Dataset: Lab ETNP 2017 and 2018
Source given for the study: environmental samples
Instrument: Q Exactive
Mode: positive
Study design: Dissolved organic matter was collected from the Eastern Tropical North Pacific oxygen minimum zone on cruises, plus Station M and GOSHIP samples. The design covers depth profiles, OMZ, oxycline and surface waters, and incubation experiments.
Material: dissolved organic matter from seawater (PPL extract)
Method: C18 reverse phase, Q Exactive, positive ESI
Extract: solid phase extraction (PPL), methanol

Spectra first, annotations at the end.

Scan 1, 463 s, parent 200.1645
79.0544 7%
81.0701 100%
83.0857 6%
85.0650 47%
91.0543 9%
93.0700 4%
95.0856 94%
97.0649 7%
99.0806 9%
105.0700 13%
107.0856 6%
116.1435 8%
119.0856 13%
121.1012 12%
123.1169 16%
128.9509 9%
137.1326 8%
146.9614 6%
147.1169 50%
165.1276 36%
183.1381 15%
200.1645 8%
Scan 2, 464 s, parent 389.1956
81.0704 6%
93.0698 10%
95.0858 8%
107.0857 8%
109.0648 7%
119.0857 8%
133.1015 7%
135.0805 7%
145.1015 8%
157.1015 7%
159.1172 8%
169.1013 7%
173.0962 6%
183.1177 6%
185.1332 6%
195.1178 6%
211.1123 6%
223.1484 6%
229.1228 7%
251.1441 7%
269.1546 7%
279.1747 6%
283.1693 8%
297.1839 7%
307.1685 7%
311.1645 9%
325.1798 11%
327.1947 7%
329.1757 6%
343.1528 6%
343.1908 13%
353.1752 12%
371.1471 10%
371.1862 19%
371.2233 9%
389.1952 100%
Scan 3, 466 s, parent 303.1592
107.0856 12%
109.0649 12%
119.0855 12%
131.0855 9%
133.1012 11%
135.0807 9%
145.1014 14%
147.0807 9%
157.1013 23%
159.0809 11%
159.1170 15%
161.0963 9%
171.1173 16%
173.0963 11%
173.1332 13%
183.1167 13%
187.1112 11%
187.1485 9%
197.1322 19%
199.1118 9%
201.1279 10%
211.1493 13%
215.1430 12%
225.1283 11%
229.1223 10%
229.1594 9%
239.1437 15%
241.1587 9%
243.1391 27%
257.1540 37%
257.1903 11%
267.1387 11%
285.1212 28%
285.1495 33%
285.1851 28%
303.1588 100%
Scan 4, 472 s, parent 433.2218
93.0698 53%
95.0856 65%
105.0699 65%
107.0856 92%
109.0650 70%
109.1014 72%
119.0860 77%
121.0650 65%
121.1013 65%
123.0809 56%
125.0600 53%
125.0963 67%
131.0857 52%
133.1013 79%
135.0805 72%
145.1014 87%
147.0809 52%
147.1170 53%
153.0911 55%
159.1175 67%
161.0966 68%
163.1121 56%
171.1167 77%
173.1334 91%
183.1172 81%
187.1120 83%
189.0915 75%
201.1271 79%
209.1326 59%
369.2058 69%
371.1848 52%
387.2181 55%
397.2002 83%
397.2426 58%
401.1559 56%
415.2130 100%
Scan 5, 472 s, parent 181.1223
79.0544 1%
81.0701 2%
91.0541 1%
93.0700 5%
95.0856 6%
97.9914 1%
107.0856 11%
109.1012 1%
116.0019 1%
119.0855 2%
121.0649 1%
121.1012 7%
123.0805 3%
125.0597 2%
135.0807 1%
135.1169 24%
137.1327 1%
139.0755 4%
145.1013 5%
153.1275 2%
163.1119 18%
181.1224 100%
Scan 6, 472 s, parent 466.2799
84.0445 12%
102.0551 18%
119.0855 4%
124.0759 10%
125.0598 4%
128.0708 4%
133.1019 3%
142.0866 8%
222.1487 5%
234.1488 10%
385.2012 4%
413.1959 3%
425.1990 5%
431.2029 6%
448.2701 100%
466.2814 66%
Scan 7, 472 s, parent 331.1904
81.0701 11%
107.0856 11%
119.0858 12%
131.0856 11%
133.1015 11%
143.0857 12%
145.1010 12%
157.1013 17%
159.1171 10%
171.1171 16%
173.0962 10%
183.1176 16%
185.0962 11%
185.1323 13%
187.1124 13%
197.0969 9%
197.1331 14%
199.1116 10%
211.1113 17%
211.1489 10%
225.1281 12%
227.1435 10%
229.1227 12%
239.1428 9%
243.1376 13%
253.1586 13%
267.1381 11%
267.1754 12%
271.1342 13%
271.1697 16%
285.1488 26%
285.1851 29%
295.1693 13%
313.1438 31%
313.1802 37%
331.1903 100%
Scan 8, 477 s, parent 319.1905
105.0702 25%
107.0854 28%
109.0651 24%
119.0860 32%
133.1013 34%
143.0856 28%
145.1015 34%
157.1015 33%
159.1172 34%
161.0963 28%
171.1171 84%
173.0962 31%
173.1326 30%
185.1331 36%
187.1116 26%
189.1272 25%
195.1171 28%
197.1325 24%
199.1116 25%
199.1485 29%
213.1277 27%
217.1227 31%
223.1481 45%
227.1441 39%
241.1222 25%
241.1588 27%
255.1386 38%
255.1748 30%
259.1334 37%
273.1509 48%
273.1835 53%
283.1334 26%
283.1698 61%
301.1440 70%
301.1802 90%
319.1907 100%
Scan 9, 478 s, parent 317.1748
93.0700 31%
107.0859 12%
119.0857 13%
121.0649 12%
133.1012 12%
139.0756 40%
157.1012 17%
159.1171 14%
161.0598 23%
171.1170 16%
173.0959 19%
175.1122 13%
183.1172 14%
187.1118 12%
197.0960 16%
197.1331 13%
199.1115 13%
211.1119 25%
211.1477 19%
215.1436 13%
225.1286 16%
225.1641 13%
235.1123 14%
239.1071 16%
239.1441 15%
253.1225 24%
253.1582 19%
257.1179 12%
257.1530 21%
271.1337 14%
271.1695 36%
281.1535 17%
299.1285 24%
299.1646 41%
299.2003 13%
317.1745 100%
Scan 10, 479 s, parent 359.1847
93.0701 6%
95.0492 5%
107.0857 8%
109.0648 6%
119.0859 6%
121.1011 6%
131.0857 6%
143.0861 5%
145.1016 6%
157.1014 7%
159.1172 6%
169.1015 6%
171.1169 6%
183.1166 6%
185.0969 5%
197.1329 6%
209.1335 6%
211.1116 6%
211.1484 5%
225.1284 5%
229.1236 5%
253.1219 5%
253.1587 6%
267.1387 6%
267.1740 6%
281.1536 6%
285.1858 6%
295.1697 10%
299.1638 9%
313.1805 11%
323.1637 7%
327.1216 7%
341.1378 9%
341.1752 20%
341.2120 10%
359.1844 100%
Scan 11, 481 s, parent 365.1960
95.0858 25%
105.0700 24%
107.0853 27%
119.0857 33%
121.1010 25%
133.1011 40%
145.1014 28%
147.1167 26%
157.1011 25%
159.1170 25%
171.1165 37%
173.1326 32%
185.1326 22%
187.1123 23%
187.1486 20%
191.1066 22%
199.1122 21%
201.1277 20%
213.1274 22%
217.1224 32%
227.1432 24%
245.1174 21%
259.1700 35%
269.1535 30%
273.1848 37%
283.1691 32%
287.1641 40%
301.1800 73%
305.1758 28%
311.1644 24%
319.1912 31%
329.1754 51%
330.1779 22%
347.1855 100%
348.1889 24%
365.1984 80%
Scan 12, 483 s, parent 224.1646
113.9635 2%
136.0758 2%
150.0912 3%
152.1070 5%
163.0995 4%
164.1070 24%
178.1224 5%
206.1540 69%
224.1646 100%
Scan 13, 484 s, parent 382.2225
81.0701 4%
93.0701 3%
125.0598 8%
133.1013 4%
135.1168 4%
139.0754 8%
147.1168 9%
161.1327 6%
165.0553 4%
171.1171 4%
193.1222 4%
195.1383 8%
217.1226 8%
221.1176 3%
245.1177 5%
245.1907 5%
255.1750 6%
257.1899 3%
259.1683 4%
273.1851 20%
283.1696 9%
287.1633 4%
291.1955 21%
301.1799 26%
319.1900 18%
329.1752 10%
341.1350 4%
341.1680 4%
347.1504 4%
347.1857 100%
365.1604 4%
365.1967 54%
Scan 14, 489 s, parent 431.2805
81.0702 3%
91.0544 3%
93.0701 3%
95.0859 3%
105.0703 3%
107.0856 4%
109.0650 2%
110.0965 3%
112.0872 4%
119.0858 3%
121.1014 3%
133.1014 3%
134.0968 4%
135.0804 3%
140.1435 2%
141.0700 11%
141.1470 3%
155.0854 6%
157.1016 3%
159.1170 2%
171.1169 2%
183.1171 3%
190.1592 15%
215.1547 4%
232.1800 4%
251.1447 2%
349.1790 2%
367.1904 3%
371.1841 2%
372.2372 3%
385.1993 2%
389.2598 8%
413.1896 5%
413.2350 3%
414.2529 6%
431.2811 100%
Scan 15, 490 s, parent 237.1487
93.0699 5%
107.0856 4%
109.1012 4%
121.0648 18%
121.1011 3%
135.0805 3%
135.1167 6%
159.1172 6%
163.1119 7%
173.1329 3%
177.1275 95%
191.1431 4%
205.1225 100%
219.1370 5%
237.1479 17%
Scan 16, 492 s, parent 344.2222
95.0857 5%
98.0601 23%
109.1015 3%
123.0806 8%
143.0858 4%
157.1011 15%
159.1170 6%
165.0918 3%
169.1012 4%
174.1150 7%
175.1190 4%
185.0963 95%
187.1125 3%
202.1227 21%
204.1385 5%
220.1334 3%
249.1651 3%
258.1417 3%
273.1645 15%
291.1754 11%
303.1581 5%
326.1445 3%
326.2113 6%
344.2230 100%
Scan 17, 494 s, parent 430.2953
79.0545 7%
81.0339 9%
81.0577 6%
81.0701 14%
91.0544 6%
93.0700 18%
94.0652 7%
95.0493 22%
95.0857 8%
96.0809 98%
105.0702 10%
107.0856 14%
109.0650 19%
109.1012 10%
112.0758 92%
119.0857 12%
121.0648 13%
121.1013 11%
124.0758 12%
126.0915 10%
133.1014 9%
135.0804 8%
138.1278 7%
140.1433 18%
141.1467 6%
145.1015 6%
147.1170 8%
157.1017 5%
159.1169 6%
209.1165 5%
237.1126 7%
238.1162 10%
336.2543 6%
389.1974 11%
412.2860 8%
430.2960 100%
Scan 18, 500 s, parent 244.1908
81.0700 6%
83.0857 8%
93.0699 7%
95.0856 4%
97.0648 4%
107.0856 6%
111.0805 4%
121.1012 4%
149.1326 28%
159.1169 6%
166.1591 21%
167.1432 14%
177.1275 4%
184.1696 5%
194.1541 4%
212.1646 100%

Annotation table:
1 (200.1645): Ion formula C11H22NO2+; adduct and structure open. (p = 0.96).
Assigned peaks: 79.0544 C6H7+ loss of C5H15NO2 | 81.0701 C6H9+ loss of C5H13NO2 | 83.0857 C6H11+ loss of C5H11NO2 | 85.0650 C5H9O+ loss of C6H13NO | 91.0543 C7H7+ loss of C4H15NO2 | 95.0856 C7H11+ loss of C4H11NO2 | 97.0649 C6H9O+ loss of C5H13NO | 99.0806 C6H11O+ loss of C5H11NO | 105.0700 C8H9+ loss of C3H13NO2 | 107.0856 C8H11+ loss of C3H11NO2 | 116.1435 C7H18N+ loss of C4H4O2 | 119.0856 C9H11+ loss of C2H11NO2 | 121.1012 C9H13+ loss of C2H9NO2 | 123.1169 C9H15+ loss of C2H7NO2 | 137.1326 C10H17+ loss of CH5NO2 | 147.1169 C11H15+ loss of 2 H2O + NH3 | 165.1276 C11H17O+ loss of H2O + NH3 | 183.1381 C11H19O2+ loss of NH3 | 200.1645 C11H22NO2+ (precursor)
2 (389.1956): Ion formula C22H29O6+; adduct and structure open. (p = 0.97).
Assigned peaks: 81.0704 C6H9+ | 93.0698 C7H9+ | 95.0858 C7H11+ | 107.0857 C8H11+ | 109.0648 C7H9O+ | 119.0857 C9H11+ | 133.1015 C10H13+ | 135.0805 C9H11O+ | 145.1015 C11H13+ | 157.1015 C12H13+ | 159.1172 C12H15+ | 169.1013 C13H13+ | 173.0962 C12H13O+ | 183.1177 C14H15+ | 185.1332 C14H17+ | 195.1178 C15H15+ loss of C7H14O6 | 211.1123 C15H15O+ loss of C7H14O5 | 223.1484 C17H19+ loss of C5H10O6 | 229.1228 C15H17O2+ loss of C7H12O4 | 251.1441 C18H19O+ loss of C4H10O5 | 269.1546 C18H21O2+ loss of C4H8O4 | 279.1747 C20H23O+ loss of C2H6O5 | 283.1693 C19H23O2+ loss of C3H6O4 | 311.1645 C20H23O3+ loss of C2H6O3 | 325.1798 C21H25O3+ loss of CH2O2 + H2O | 329.1757 C20H25O4+ loss of C2H4O2 | 343.1908 C21H27O4+ loss of CH2O2 | 353.1752 C22H25O4+ loss of 2 H2O | 371.1862 C22H27O5+ loss of H2O | 389.1952 C22H29O6+ (precursor)
3 (303.1592): Ion formula C18H23O4+; adduct and structure open.
Assigned peaks: 107.0856 C8H11+ loss of C10H12O4 | 109.0649 C7H9O+ loss of C11H14O3 | 119.0855 C9H11+ loss of C9H12O4 | 131.0855 C10H11+ loss of C8H12O4 | 133.1012 C10H13+ loss of C8H10O4 | 135.0807 C9H11O+ loss of C9H12O3 | 145.1014 C11H13+ loss of C7H10O4 | 147.0807 C10H11O+ loss of C8H12O3 | 157.1013 C12H13+ loss of C6H10O4 | 159.0809 C11H11O+ loss of C7H12O3 | 159.1170 C12H15+ loss of C6H8O4 | 161.0963 C11H13O+ loss of C7H10O3 | 171.1173 C13H15+ loss of C5H8O4 | 173.0963 C12H13O+ loss of C6H10O3 | 173.1332 C13H17+ loss of C5H6O4 | 183.1167 C14H15+ loss of C4H8O4 | 187.1112 C13H15O+ loss of C5H8O3 | 187.1485 C14H19+ loss of C4H4O4 | 197.1322 C15H17+ loss of C3H6O4 | 199.1118 C14H15O+ loss of C4H8O3 | 201.1279 C14H17O+ loss of C4H6O3 | 211.1493 C16H19+ loss of C2H4O4 | 215.1430 C15H19O+ loss of C3H4O3 | 225.1283 C16H17O+ loss of C2H6O3 | 229.1223 C15H17O2+ loss of C3H6O2 | 229.1594 C16H21O+ loss of C2H2O3 | 239.1437 C17H19O+ loss of CH2O2 + H2O | 241.1587 C17H21O+ loss of CH2O3 | 243.1391 C16H19O2+ loss of C2H4O2 | 257.1540 C17H21O2+ loss of CH2O2 | 267.1387 C18H19O2+ loss of 2 H2O | 285.1495 C18H21O3+ loss of H2O | 303.1588 C18H23O4+ (precursor)
4 (433.2218): Ion formula C24H33O7+; adduct and structure open. (p = 0.98).
Assigned peaks: 93.0698 C7H9+ | 95.0856 C7H11+ | 105.0699 C8H9+ | 107.0856 C8H11+ | 109.0650 C7H9O+ | 109.1014 C8H13+ | 119.0860 C9H11+ | 121.0650 C8H9O+ | 121.1013 C9H13+ | 123.0809 C8H11O+ | 125.0600 C7H9O2+ | 125.0963 C8H13O+ | 131.0857 C10H11+ | 133.1013 C10H13+ | 135.0805 C9H11O+ | 145.1014 C11H13+ | 147.0809 C10H11O+ | 147.1170 C11H15+ | 153.0911 C9H13O2+ | 159.1175 C12H15+ | 161.0966 C11H13O+ | 163.1121 C11H15O+ | 171.1167 C13H15+ | 173.1334 C13H17+ | 183.1172 C14H15+ | 187.1120 C13H15O+ | 189.0915 C12H13O2+ | 201.1271 C14H17O+ | 209.1326 C16H17+ | 369.2058 C23H29O4+ loss of CH2O2 + H2O | 371.1848 C22H27O5+ loss of C2H6O2 | 387.2181 C23H31O5+ loss of CH2O2 | 415.2130 C24H31O6+ loss of H2O
5 (181.1223): [M+H]+, C11H16O2, CC1(C)CCCC2(C)OC(=O)C=C12, Dihydroactinidiolide [level 2].
Assigned peaks: 79.0544 C6H7+ loss of C5H10O2 | 81.0701 C6H9+ loss of C5H8O2 | 91.0541 C7H7+ loss of C4H10O2 | 93.0700 C7H9+ loss of C4H8O2 | 95.0856 C7H11+ loss of C4H6O2 | 107.0856 C8H11+ loss of C3H6O2 | 109.1012 C8H13+ loss of C3H4O2 | 119.0855 C9H11+ loss of C2H6O2 | 121.0649 C8H9O+ loss of C3H8O | 121.1012 C9H13+ loss of C2H4O2 | 123.0805 C8H11O+ loss of C3H6O | 125.0597 C7H9O2+ loss of C4H8 | 135.1169 C10H15+ loss of CH2O2 | 137.1327 C10H17+ loss of CO2 | 139.0755 C8H11O2+ loss of C3H6 | 145.1013 C11H13+ loss of 2 H2O | 153.1275 C10H17O+ loss of CO | 163.1119 C11H15O+ loss of H2O | 181.1224 C11H17O2+ (precursor)
6 (466.2799): Ion formula C25H40NO7+; adduct and structure open.
Assigned peaks: 84.0445 C4H6NO+ | 102.0551 C4H8NO2+ | 119.0855 C9H11+ | 124.0759 C7H10NO+ | 125.0598 C7H9O2+ | 142.0866 C7H12NO2+ | 222.1487 C13H20NO2+ | 234.1488 C14H20NO2+ | 448.2701 C25H38NO6+ loss of H2O | 466.2814 C25H40NO7+ (precursor)
7 (331.1904): Ion formula C20H27O4+; adduct and structure open.
Assigned peaks: 81.0701 C6H9+ | 107.0856 C8H11+ | 119.0858 C9H11+ | 131.0856 C10H11+ | 133.1015 C10H13+ loss of C10H14O4 | 143.0857 C11H11+ loss of C9H16O4 | 145.1010 C11H13+ loss of C9H14O4 | 157.1013 C12H13+ loss of C8H14O4 | 159.1171 C12H15+ loss of C8H12O4 | 171.1171 C13H15+ loss of C7H12O4 | 173.0962 C12H13O+ loss of C8H14O3 | 183.1176 C14H15+ loss of C6H12O4 | 185.0962 C13H13O+ loss of C7H14O3 | 185.1323 C14H17+ loss of C6H10O4 | 187.1124 C13H15O+ loss of C7H12O3 | 197.0969 C14H13O+ loss of C6H14O3 | 197.1331 C15H17+ loss of C5H10O4 | 199.1116 C14H15O+ loss of C6H12O3 | 211.1113 C15H15O+ loss of C5H12O3 | 211.1489 C16H19+ loss of C4H8O4 | 225.1281 C16H17O+ loss of C4H10O3 | 227.1435 C16H19O+ loss of C4H8O3 | 229.1227 C15H17O2+ loss of C5H10O2 | 239.1428 C17H19O+ loss of C3H8O3 | 243.1376 C16H19O2+ loss of C4H8O2 | 253.1586 C18H21O+ loss of C2H6O3 | 267.1381 C18H19O2+ loss of C2H8O2 | 267.1754 C19H23O+ loss of CH2O2 + H2O | 271.1342 C17H19O3+ loss of C3H8O | 271.1697 C18H23O2+ loss of C2H4O2 | 285.1488 C18H21O3+ loss of C2H6O | 285.1851 C19H25O2+ loss of CH2O2 | 295.1693 C20H23O2+ loss of 2 H2O | 313.1802 C20H25O3+ loss of H2O | 331.1903 C20H27O4+ (precursor)
8 (319.1905): Ion formula C19H27O4+; adduct and structure open. (p = 1.00).
Assigned peaks: 105.0702 C8H9+ | 107.0854 C8H11+ | 109.0651 C7H9O+ | 119.0860 C9H11+ | 133.1013 C10H13+ loss of C9H14O4 | 143.0856 C11H11+ loss of C8H16O4 | 145.1015 C11H13+ loss of C8H14O4 | 157.1015 C12H13+ loss of C7H14O4 | 159.1172 C12H15+ loss of C7H12O4 | 161.0963 C11H13O+ loss of C8H14O3 | 171.1171 C13H15+ loss of C6H12O4 | 173.0962 C12H13O+ loss of C7H14O3 | 173.1326 C13H17+ loss of C6H10O4 | 185.1331 C14H17+ loss of C5H10O4 | 187.1116 C13H15O+ loss of C6H12O3 | 189.1272 C13H17O+ loss of C6H10O3 | 197.1325 C15H17+ loss of C4H10O4 | 199.1116 C14H15O+ loss of C5H12O3 | 199.1485 C15H19+ loss of C4H8O4 | 213.1277 C15H17O+ loss of C4H10O3 | 217.1227 C14H17O2+ loss of C5H10O2 | 223.1481 C17H19+ loss of C2H8O4 | 227.1441 C16H19O+ loss of C3H8O3 | 241.1222 C16H17O2+ loss of C3H10O2 | 241.1588 C17H21O+ loss of C2H6O3 | 255.1386 C17H19O2+ loss of C2H8O2 | 255.1748 C18H23O+ loss of CH2O2 + H2O | 259.1334 C16H19O3+ loss of C3H8O | 283.1698 C19H23O2+ loss of 2 H2O | 301.1802 C19H25O3+ loss of H2O | 319.1907 C19H27O4+ (precursor)
9 (317.1748): Ion formula C19H25O4+; adduct and structure open.
Assigned peaks: 93.0700 C7H9+ | 107.0859 C8H11+ | 119.0857 C9H11+ loss of C10H14O4 | 121.0649 C8H9O+ loss of C11H16O3 | 133.1012 C10H13+ loss of C9H12O4 | 139.0756 C8H11O2+ loss of C11H14O2 | 157.1012 C12H13+ loss of C7H12O4 | 159.1171 C12H15+ loss of C7H10O4 | 161.0598 C10H9O2+ loss of C9H16O2 | 171.1170 C13H15+ loss of C6H10O4 | 173.0959 C12H13O+ loss of C7H12O3 | 175.1122 C12H15O+ loss of C7H10O3 | 183.1172 C14H15+ loss of C5H10O4 | 187.1118 C13H15O+ loss of C6H10O3 | 197.0960 C14H13O+ loss of C5H12O3 | 197.1331 C15H17+ loss of C4H8O4 | 199.1115 C14H15O+ loss of C5H10O3 | 211.1119 C15H15O+ loss of C4H10O3 | 211.1477 C16H19+ loss of C3H6O4 | 215.1436 C15H19O+ loss of C4H6O3 | 225.1286 C16H17O+ loss of C3H8O3 | 225.1641 C17H21+ loss of C2H4O4 | 235.1123 C17H15O+ loss of C2H10O3 | 239.1071 C16H15O2+ loss of C3H10O2 | 239.1441 C17H19O+ loss of C2H6O3 | 253.1225 C17H17O2+ loss of C2H8O2 | 253.1582 C18H21O+ loss of CH2O2 + H2O | 257.1179 C16H17O3+ loss of C3H8O | 257.1530 C17H21O2+ loss of C2H4O2 | 271.1337 C17H19O3+ loss of C2H6O | 271.1695 C18H23O2+ loss of CH2O2 | 281.1535 C19H21O2+ loss of 2 H2O | 299.1646 C19H23O3+ loss of H2O | 317.1745 C19H25O4+ (precursor)
10 (359.1847): Ion formula C21H27O5+; adduct and structure open. (p = 1.00).
Assigned peaks: 93.0701 C7H9+ | 95.0492 C6H7O+ | 107.0857 C8H11+ | 109.0648 C7H9O+ | 119.0859 C9H11+ | 121.1011 C9H13+ | 131.0857 C10H11+ | 143.0861 C11H11+ | 145.1016 C11H13+ | 157.1014 C12H13+ | 159.1172 C12H15+ | 169.1015 C13H13+ loss of C8H14O5 | 171.1169 C13H15+ loss of C8H12O5 | 183.1166 C14H15+ loss of C7H12O5 | 185.0969 C13H13O+ loss of C8H14O4 | 197.1329 C15H17+ loss of C6H10O5 | 209.1335 C16H17+ loss of C5H10O5 | 211.1116 C15H15O+ loss of C6H12O4 | 211.1484 C16H19+ loss of C5H8O5 | 225.1284 C16H17O+ loss of C5H10O4 | 253.1219 C17H17O2+ loss of C4H10O3 | 253.1587 C18H21O+ loss of C3H6O4 | 267.1387 C18H19O2+ loss of C3H8O3 | 267.1740 C19H23O+ loss of C2H4O4 | 281.1536 C19H21O2+ loss of C2H6O3 | 285.1858 C19H25O2+ loss of C2H2O3 | 295.1697 C20H23O2+ loss of CH2O2 + H2O | 299.1638 C19H23O3+ loss of C2H4O2 | 313.1805 C20H25O3+ loss of CH2O2 | 323.1637 C21H23O3+ loss of 2 H2O | 341.1752 C21H25O4+ loss of H2O | 359.1844 C21H27O5+ (precursor)
11 (365.1960): Ion formula C20H29O6+; adduct and structure open. (p = 1.00).
Assigned peaks: 95.0858 C7H11+ | 105.0700 C8H9+ | 107.0853 C8H11+ | 119.0857 C9H11+ | 121.1010 C9H13+ | 133.1011 C10H13+ | 145.1014 C11H13+ | 147.1167 C11H15+ | 157.1011 C12H13+ | 159.1170 C12H15+ | 171.1165 C13H15+ loss of C7H14O6 | 173.1326 C13H17+ loss of C7H12O6 | 185.1326 C14H17+ loss of C6H12O6 | 187.1123 C13H15O+ loss of C7H14O5 | 187.1486 C14H19+ loss of C6H10O6 | 191.1066 C12H15O2+ loss of C8H14O4 | 199.1122 C14H15O+ loss of C6H14O5 | 201.1277 C14H17O+ loss of C6H12O5 | 213.1274 C15H17O+ loss of C5H12O5 | 217.1224 C14H17O2+ loss of C6H12O4 | 227.1432 C16H19O+ loss of C4H10O5 | 245.1174 C15H17O3+ loss of C5H12O3 | 259.1700 C17H23O2+ loss of C3H6O4 | 269.1535 C18H21O2+ loss of C2H8O4 | 273.1848 C18H25O2+ loss of C2H4O4 | 283.1691 C19H23O2+ loss of CH6O4 | 287.1641 C18H23O3+ loss of C2H6O3 | 301.1800 C19H25O3+ loss of CH2O2 + H2O | 305.1758 C18H25O4+ loss of C2H4O2 | 311.1644 C20H23O3+ loss of 3 H2O | 319.1912 C19H27O4+ loss of CH2O2 | 329.1754 C20H25O4+ loss of 2 H2O | 347.1855 C20H27O5+ loss of H2O | 365.1984 C20H29O6+ (precursor)
12 (224.1646): Likely formula C13H21NO2 ([M+H]+, ion C13H22NO2+).
Assigned peaks: 152.1070 C9H14NO+ loss of C4H8O | 164.1070 C10H14NO+ loss of C3H8O | 178.1224 C11H16NO+ loss of C2H6O | 206.1540 C13H20NO+ loss of H2O | 224.1646 C13H22NO2+ (precursor)
13 (382.2225): Likely formula C20H28O6 ([M+NH4]+, ion C20H32NO6+).
Assigned peaks: 81.0701 C6H9+ | 125.0598 C7H9O2+ | 133.1013 C10H13+ | 139.0754 C8H11O2+ | 147.1168 C11H15+ | 161.1327 C12H17+ | 193.1222 C12H17O2+ loss of C8H15NO4 | 195.1383 C12H19O2+ loss of C8H13NO4 | 217.1226 C14H17O2+ loss of C6H15NO4 | 245.1907 C17H25O+ loss of C3H7NO5 | 255.1750 C18H23O+ loss of C2H9NO5 | 273.1851 C18H25O2+ loss of C2H7NO4 | 283.1696 C19H23O2+ loss of CH9NO4 | 291.1955 C18H27O3+ loss of C2H5NO3 | 301.1799 C19H25O3+ loss of CH7NO3 | 319.1900 C19H27O4+ loss of CH5NO2 | 329.1752 C20H25O4+ loss of 2 H2O + NH3 | 347.1857 C20H27O5+ loss of H2O + NH3 | 365.1967 C20H29O6+ loss of NH3
14 (431.2805): Likely formula C27H34N4O ([M+H]+, ion C27H35N4O+).
Assigned peaks: 81.0702 C6H9+ | 91.0544 C7H7+ | 93.0701 C7H9+ | 95.0859 C7H11+ | 105.0703 C8H9+ | 107.0856 C8H11+ | 109.0650 C7H9O+ | 110.0965 C7H12N+ | 112.0872 C5H10N3+ | 119.0858 C9H11+ | 121.1014 C9H13+ | 133.1014 C10H13+ | 134.0968 C9H12N+ | 135.0804 C9H11O+ | 140.1435 C9H18N+ | 141.0700 C11H9+ | 155.0854 C12H11+ | 157.1016 C12H13+ | 159.1170 C12H15+ | 171.1169 C13H15+ | 183.1171 C14H15+ | 190.1592 C13H20N+ | 215.1547 C14H19N2+ | 389.2598 C26H33N2O+ loss of CH2N2 | 431.2811 C27H35N4O+ (precursor)
15 (237.1487): Ion formula C14H21O3+; adduct and structure open. (p = 1.00).
Assigned peaks: 93.0699 C7H9+ loss of C7H12O3 | 107.0856 C8H11+ loss of C6H10O3 | 109.1012 C8H13+ loss of C6H8O3 | 121.0648 C8H9O+ loss of C6H12O2 | 135.1167 C10H15+ loss of C4H6O3 | 159.1172 C12H15+ loss of C2H6O3 | 163.1119 C11H15O+ loss of C3H6O2 | 177.1275 C12H17O+ loss of C2H4O2 | 191.1431 C13H19O+ loss of CH2O2 | 205.1225 C13H17O2+ loss of CH4O | 237.1479 C14H21O3+ (precursor)
16 (344.2222): Ion formula C21H30NO3+; adduct and structure open.
Assigned peaks: 95.0857 C7H11+ | 98.0601 C5H8NO+ | 123.0806 C8H11O+ | 143.0858 C11H11+ | 157.1011 C12H13+ loss of C9H17NO3 | 159.1170 C12H15+ loss of C9H15NO3 | 169.1012 C13H13+ loss of C8H17NO3 | 185.0963 C13H13O+ loss of C8H17NO2 | 202.1227 C13H16NO+ loss of C8H14O2 | 204.1385 C13H18NO+ loss of C8H12O2 | 273.1645 C21H21+ loss of H9NO3 | 291.1754 C21H23O+ loss of 2 H2O + NH3 | 326.2113 C21H28NO2+ loss of H2O | 344.2230 C21H30NO3+ (precursor)
17 (430.2953): Ion formula C26H40NO4+; adduct and structure open.
Assigned peaks: 79.0545 C6H7+ | 81.0339 C5H5O+ | 81.0701 C6H9+ | 91.0544 C7H7+ | 93.0700 C7H9+ | 94.0652 C6H8N+ | 95.0493 C6H7O+ | 95.0857 C7H11+ | 96.0809 C6H10N+ | 105.0702 C8H9+ | 107.0856 C8H11+ | 109.0650 C7H9O+ | 109.1012 C8H13+ | 112.0758 C6H10NO+ | 119.0857 C9H11+ | 121.0648 C8H9O+ | 121.1013 C9H13+ | 124.0758 C7H10NO+ | 126.0915 C7H12NO+ | 133.1014 C10H13+ | 135.0804 C9H11O+ | 138.1278 C9H16N+ | 140.1433 C9H18N+ | 145.1015 C11H13+ | 147.1170 C11H15+ | 157.1017 C12H13+ | 159.1169 C12H15+ | 237.1126 C13H17O4+ loss of C13H23N | 336.2543 C20H34NO3+ loss of C6H6O | 412.2860 C26H38NO3+ loss of H2O | 430.2960 C26H40NO4+ (precursor)
18 (244.1908): Likely formula C13H25NO3 ([M+H]+, ion C13H26NO3+). Likely class: Fatty Acyls.
Assigned peaks: 81.0700 C6H9+ loss of C7H17NO3 | 83.0857 C6H11+ loss of C7H15NO3 | 93.0699 C7H9+ loss of C6H17NO3 | 107.0856 C8H11+ loss of C5H15NO3 | 111.0805 C7H11O+ loss of C6H15NO2 | 121.1012 C9H13+ loss of C4H13NO3 | 149.1326 C11H17+ loss of C2H9NO3 | 159.1169 C12H15+ loss of CH11NO3 | 166.1591 C11H20N+ loss of C2H6O3 | 167.1432 C11H19O+ loss of C2H7NO2 | 184.1696 C11H22NO+ loss of C2H4O2 | 194.1541 C12H20NO+ loss of CH6O2 | 212.1646 C12H22NO2+ loss of CH4O
